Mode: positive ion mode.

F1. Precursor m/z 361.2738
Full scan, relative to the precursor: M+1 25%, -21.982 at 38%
55.054 48 C4H7+
57.033 26 C3H5O+
67.054 100 C5H7+
69.070 24 C5H9+
79.054 68 C6H7+
81.070 77 C6H9+
91.054 95 C7H7+
93.069 70 C7H9+
95.085 78 C7H11+
105.069 61 C8H9+
107.085 40 C8H11+
109.101 21 C8H13+
119.085 79 C9H11+
121.101 24 C9H13+
129.054 46 C6H9O3+
131.085 25 C10H11+
133.101 35 C10H13+
143.085 19 C11H11+
147.117 26 C11H15+
159.117 19 C12H15+
203.179 22 C15H23+ (loss of C8H14O3)
361.273 23 C23H37O3+ precursor
Assignment: Composition C23H37O3+; not identified further. Confidence 1.00. It comes off at 6.1 min. Energy setting: 35.

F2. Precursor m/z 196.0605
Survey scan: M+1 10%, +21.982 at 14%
40.059 1
40.065 1
45.033 6 C2H5O+ (loss of C7H5NO3)
54.891 1
56.959 2
65.038 19 C5H5+ (loss of C4H5NO4)
67.896 1
73.028 4
89.059 1
93.033 6 C6H5O+ (loss of C3H5NO3)
93.875 1
94.065 1
96.902 1
111.044 26 C6H7O2+ (loss of C3H3NO2)
121.028 100 C7H5O2+ (loss of C2H5NO2)
137.107 2
Assignment: Composition C9H10NO4+; not identified further. Confidence 1.00. It comes off at 6.1 min. Energy setting: 35.

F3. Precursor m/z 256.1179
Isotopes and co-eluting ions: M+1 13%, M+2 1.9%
45.033 2
57.033 2
60.081 6 C3H10N+ (loss of C9H8O5)
85.028 100 C4H5O2+ (loss of C8H13NO3)
89.059 1
95.012 4 C5H3O2+ (loss of C7H15NO3)
113.023 3
144.101 2
197.044 1
256.117 3 C12H18NO5+ precursor
Assignment: Composition C12H18NO5+; not identified further. Confidence 0.99. It comes off at 6.3 min. Energy setting: 35.

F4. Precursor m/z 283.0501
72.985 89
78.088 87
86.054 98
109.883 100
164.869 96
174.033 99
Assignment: Unknown. It comes off at 6.0 min. Energy setting: 35.

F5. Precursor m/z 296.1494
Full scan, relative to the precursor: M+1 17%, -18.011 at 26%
57.033 1
60.081 8 C3H10N+
85.028 100 C4H5O2+
107.049 13 C7H7O+ (loss of C8H15NO4)
144.101 3
237.075 2
296.149 5 C15H22NO5+ precursor
Assignment: Composition C15H22NO5+; not identified further. Likely class: Fatty Acyls. Confidence 1.00. It comes off at 6.5 min. Energy setting: 35.

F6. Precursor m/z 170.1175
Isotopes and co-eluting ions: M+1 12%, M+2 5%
42.034 4 C2H4N+ (loss of C7H12O2)
55.054 9 C4H7+ (loss of C5H9NO2)
59.060 7
68.049 24 C4H6N+ (loss of C5H10O2)
70.065 57 C4H8N+ (loss of C5H8O2)
77.924 3
80.049 4 C5H6N+ (loss of C4H10O2)
84.080 50 C5H10N+ (loss of C4H6O2)
88.081 4
100.075 20 C5H10NO+ (loss of C4H6O)
110.096 28 C7H12N+ (loss of C2H4O2)
111.091 27
124.112 7 C8H14N+ (loss of CH2O2)
126.128 4 C8H16N+ (loss of CO2)
128.070 15 C6H10NO2+ (loss of C3H6)
142.123 5 C8H16NO+ (loss of CO)
170.117 100 C9H16NO2+ precursor
Assignment: Likely formula C9H15NO2 ([M+H]+, ion C9H16NO2+). Confidence 0.75. It comes off at 6.4 min. Energy setting: 35.

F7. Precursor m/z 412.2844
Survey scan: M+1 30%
76.039 100 C2H6NO2+
81.070 46 C6H9+
93.070 34 C7H9+
95.085 34 C7H11+
105.070 39 C8H9+
107.085 47 C8H11+
119.085 36 C9H11+
133.101 36 C10H13+
145.101 40 C11H13+
147.116 37 C11H15+
157.101 39 C12H13+
158.081 71 C7H12NO3+
159.116 52 C12H15+
199.148 58 C15H19+
209.132 91 C16H17+
211.147 34 C16H19+
213.163 60 C16H21+ (loss of C10H17NO3)
227.143 49 C16H19O+ (loss of C10H19NO2)
227.179 39 C17H23+ (loss of C9H15NO3)
319.242 50 C24H31+ (loss of C2H7NO3)
337.252 66 C24H33O+ (loss of C2H5NO2)
412.284 84 C26H38NO3+ precursor
Assignment: Composition C26H38NO3+; not identified further. Likely class: Steroids and steroid derivatives. Confidence 0.99. It comes off at 6.3 min. Energy setting: 35.

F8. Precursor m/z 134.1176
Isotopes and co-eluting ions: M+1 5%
42.034 5 C2H4N+ (loss of C4H12O2)
44.049 7 C2H6N+ (loss of C4H10O2)
45.033 13 C2H5O+ (loss of C4H11NO)
46.065 2
50.937 1
58.065 22 C3H8N+ (loss of C3H8O2)
70.065 4
72.080 39 C4H10N+ (loss of C2H6O2)
74.060 3
86.096 100 C5H12N+ (loss of CH4O2)
90.091 18 C4H12NO+ (loss of C2H4O)
107.069 2
116.107 2
134.117 43 C6H16NO2+ precursor
Assignment: Composition C6H16NO2+; not identified further. Likely class: Organonitrogen compounds. Confidence 1.00. It comes off at 6.2 min. Energy setting: 35.

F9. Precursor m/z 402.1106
59.049 4 C3H7O+
70.040 36
73.028 4 C3H5O2+
85.028 11 C4H5O2+
87.044 29 C4H7O2+
89.059 55 C4H9O2+
103.039 94 C4H7O3+
113.023 7 C5H5O3+
127.035 28
131.070 9 C6H11O3+
133.086 35 C6H13O3+
141.018 5 C6H5O4+
147.065 8 C6H11O4+
154.046 6
175.096 4
177.112 9
181.057 4
191.091 4
208.068 100 C10H8F2N3+ (loss of C6H10O7)
226.078 75 C10H10F2N3O+ (loss of C6H8O6)
385.206 7
402.110 4 C16H18F2N3O7+ precursor
Assignment: Likely formula C16H17F2N3O7 ([M+H]+, ion C16H18F2N3O7+). Likely class: Organooxygen compounds. Confidence 0.90. It comes off at 6.3 min. Energy setting: 35.
Structure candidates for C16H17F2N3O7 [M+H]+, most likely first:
  0.22 O=C(O)C1OC(OC(Cn2cncn2)c2ccc(F)cc2F)C(O)C(O)C1O (in silico)
  0.78 none of these

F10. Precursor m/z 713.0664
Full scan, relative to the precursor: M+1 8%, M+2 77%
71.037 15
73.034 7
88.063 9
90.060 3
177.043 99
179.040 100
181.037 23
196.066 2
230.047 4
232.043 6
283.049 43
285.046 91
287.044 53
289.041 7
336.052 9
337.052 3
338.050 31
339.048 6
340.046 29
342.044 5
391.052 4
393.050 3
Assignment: No confident match or formula. It comes off at 5.9 min. Energy setting: 35.

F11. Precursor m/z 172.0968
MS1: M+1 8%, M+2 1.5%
41.038 9 C3H5+ (loss of C5H9NO3)
55.054 4
56.049 2
57.089 1
58.065 11 C3H8N+ (loss of C5H6O3)
67.054 2
69.033 41 C4H5O+ (loss of C4H9NO2)
70.065 2
71.049 1
72.055 1
74.934 1
83.085 1
98.060 3
98.096 8 C6H12N+ (loss of C2H2O3)
126.091 100 C7H12NO+ (loss of CH2O2)
172.096 1 C8H14NO3+ precursor
Assignment: Likely formula C8H13NO3 ([M+H]+, ion C8H14NO3+). Likely class: Carboxylic acids and derivatives. Confidence 0.99. It comes off at 5.9 min. Energy setting: 35.
Structure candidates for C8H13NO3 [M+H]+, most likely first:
  0.30 Levetiracetam acid, CCC(C(=O)O)N1CCCC1=O
  0.70 none of these

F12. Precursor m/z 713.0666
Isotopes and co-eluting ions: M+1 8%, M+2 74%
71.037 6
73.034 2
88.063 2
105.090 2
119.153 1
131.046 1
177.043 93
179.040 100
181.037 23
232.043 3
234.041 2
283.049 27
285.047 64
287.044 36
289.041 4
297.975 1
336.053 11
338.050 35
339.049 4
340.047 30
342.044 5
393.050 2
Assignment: Unknown. It comes off at 6.0 min. Energy setting: 35.

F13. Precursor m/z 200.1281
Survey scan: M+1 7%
43.018 20 C2H3O+ (loss of C8H15NO2)
55.901 13
61.998 13
67.054 100 C5H7+ (loss of C5H11NO3)
70.065 29 C4H8N+ (loss of C6H10O3)
71.049 21 C4H7O+ (loss of C6H11NO2)
73.956 17
76.928 61
81.070 14 C6H9+ (loss of C4H9NO3)
84.080 14 C5H10N+ (loss of C5H8O3)
88.075 57 C4H10NO+ (loss of C6H8O2)
95.049 83 C6H7O+ (loss of C4H11NO2)
96.044 15 C5H6NO+ (loss of C5H12O2)
98.975 18
114.038 16
140.107 35 C8H14NO+ (loss of C2H4O2)
142.086 37 C7H12NO2+ (loss of C3H6O)
200.127 75 C10H18NO3+ precursor
Assignment: Likely formula C10H17NO3 ([M+H]+, ion C10H18NO3+). Confidence 0.95. It comes off at 6.4 min. Energy setting: 35.
Structure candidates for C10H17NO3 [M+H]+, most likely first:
  0.33 2-(1-morpholin-4-ylcyclobutyl)acetic acid, O=C(O)CC1(N2CCOCC2)CCC1
  0.67 none of these

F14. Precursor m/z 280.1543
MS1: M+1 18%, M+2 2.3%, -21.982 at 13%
60.081 9 C3H10N+
85.028 100 C4H5O2+ (loss of C11H17NO2)
88.075 3
91.054 9 C7H7+ (loss of C8H15NO4)
117.069 2
129.839 1
137.042 1
144.101 2
165.073 3
180.005 1
192.154 1
280.154 6 C15H22NO4+ precursor
Assignment: Composition C15H22NO4+; not identified further. Likely class: Fatty Acyls. Confidence 1.00. It comes off at 6.0 min. Energy setting: 35.

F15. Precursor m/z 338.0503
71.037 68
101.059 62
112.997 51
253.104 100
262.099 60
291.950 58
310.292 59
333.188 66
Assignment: Unassigned. It comes off at 5.9 min. Energy setting: 35.

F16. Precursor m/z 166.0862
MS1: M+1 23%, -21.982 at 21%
42.034 9 C2H4N+ (loss of C7H8O2)
42.926 4
53.046 5
62.034 5
69.917 5
78.089 4
82.939 5
83.060 7
93.057 6
94.065 100 C6H8N+ (loss of C3H4O2)
96.081 5 C6H10N+ (loss of C3H2O2)
107.073 14 C7H9N+•
120.080 29 C8H10N+ (loss of CH2O2)
121.088 9
124.086 28
124.091 7
137.107 7
166.086 47 C9H12NO2+ precursor
Assignment: Composition C9H12NO2+; not identified further. Confidence 1.00. It comes off at 6.3 min. Energy setting: 35.
Structure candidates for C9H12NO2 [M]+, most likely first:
  0.05 Cc1cc[n+](C(C)C(=O)O)cc1 (in silico)
  0.04 Cc1cccc[n+]1C(C)C(=O)O (in silico)
  0.04 3-(4-methylpyridin-1-ium-1-yl)propanoic acid, Cc1cc[n+](CCC(=O)O)cc1
  0.04 2-(3-methylpyridin-1-ium-1-yl)propanoic acid, Cc1ccc[n+](C(C)C(=O)O)c1
  0.83 none of these

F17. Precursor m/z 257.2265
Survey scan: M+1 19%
45.033 31
55.054 26 C4H7+
67.054 31 C5H7+ (loss of C14H22)
79.054 30 C6H7+ (loss of C13H22)
81.070 96 C6H9+ (loss of C13H20)
83.085 42 C6H11+ (loss of C13H18)
86.980 20
93.070 44 C7H9+ (loss of C12H20)
95.085 100 C7H11+ (loss of C12H18)
105.070 52 C8H9+ (loss of C11H20)
107.085 24 C8H11+ (loss of C11H18)
109.101 55 C8H13+ (loss of C11H16)
121.100 34 C9H13+ (loss of C10H16)
147.117 54 C11H15+ (loss of C8H14)
149.132 31 C11H17+ (loss of C8H12)
161.132 58 C12H17+ (loss of C7H12)
175.148 25 C13H19+ (loss of C6H10)
204.767 23
215.079 24
257.226 46 C19H29+ precursor
Assignment: Composition C19H29+; not identified further. Confidence 1.00. It comes off at 6.4 min. Energy setting: 35.
Structure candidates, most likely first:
  0.16 Androstane-3,17-diol, CC12CCC3C(CCC4CC(O)CCC43C)C1CCC2O as [M+H-2H2O]+
  0.09 CC12CCCC1C1CC=C3CC(O)CCC3(C)C1CC2 as [M+H-H2O]+
  0.09 CC12CCCC=C1CCC1C2CCC2(C)C(O)CCC12 as [M+H-H2O]+
  0.66 none of these

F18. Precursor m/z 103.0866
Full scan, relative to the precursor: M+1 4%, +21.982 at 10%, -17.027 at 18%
42.034 77 C2H4N+ (loss of C2H7NO)
42.972 2
43.018 6 C2H3O+ (loss of C2H8N2)
44.021 5
44.049 100 C2H6N+ (loss of C2H5NO)
45.033 45 C2H5O+ (loss of C2H6N2)
45.952 2
57.036 2
58.065 3
59.060 10 C2H7N2+ (loss of C2H4O)
61.028 7
62.032 7
62.060 53 C2H8NO+ (loss of C2H3N)
74.096 2
85.076 7 C4H9N2+ (loss of H2O)
86.060 3
103.086 57 C4H11N2O+ precursor
Assignment: Composition C4H11N2O+; not identified further. Likely class: Organonitrogen compounds. Confidence 1.00. It comes off at 6.3 min. Energy setting: 35.

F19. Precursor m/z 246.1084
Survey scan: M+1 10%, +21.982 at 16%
44.049 10 C2H6N+
55.018 2
57.033 4
69.033 2
71.013 1
73.028 1
85.028 2
114.066 100 C4H8N3O+ (loss of C5H8O4)
145.966 2
191.971 1
246.108 1 C9H16N3O5+ precursor
Assignment: Likely formula C9H15N3O5 ([M+H]+, ion C9H16N3O5+). Confidence 0.87. It comes off at 6.3 min. Energy setting: 35.

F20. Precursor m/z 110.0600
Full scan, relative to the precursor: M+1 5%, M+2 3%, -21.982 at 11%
41.038 3 C3H5+ (loss of C3H3NO)
42.034 3 C2H4N+ (loss of C4H4O)
43.018 1 C2H3O+ (loss of C4H5N)
44.013 1
53.038 1 C4H5+ (loss of C2H3NO)
54.034 1
55.054 5 C4H7+ (loss of C2HNO)
65.038 5 C5H5+ (loss of CH3NO)
66.034 1
67.041 19
68.025 1
68.049 1
68.994 1
69.033 1
76.018 1
80.049 5 C5H6N+ (loss of CH2O)
81.057 1
82.065 13 C5H8N+ (loss of CO)
92.049 1 C6H6N+ (loss of H2O)
94.028 1 C5H4NO+ (loss of CH4)
95.036 11 C5H5NO+•
110.060 100 C6H8NO+ precursor
Assignment: Composition C6H8NO+; not identified further. Likely class: Pyridines and derivatives. May be an in-source fragment. Confidence 1.00. It comes off at 6.4 min. Energy setting: 35.

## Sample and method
Source: Homo sapiens
Acquired on: Thermo Orbitrap Fusion Lumos Tribrid
Time: day 28 after CAR T infusion
Material: bone marrow serum
Treatment: CD19 CAR T cell therapy
Clinical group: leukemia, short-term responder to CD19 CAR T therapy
Method: HILIC positive
Sample: outcome: Short term responders
Title: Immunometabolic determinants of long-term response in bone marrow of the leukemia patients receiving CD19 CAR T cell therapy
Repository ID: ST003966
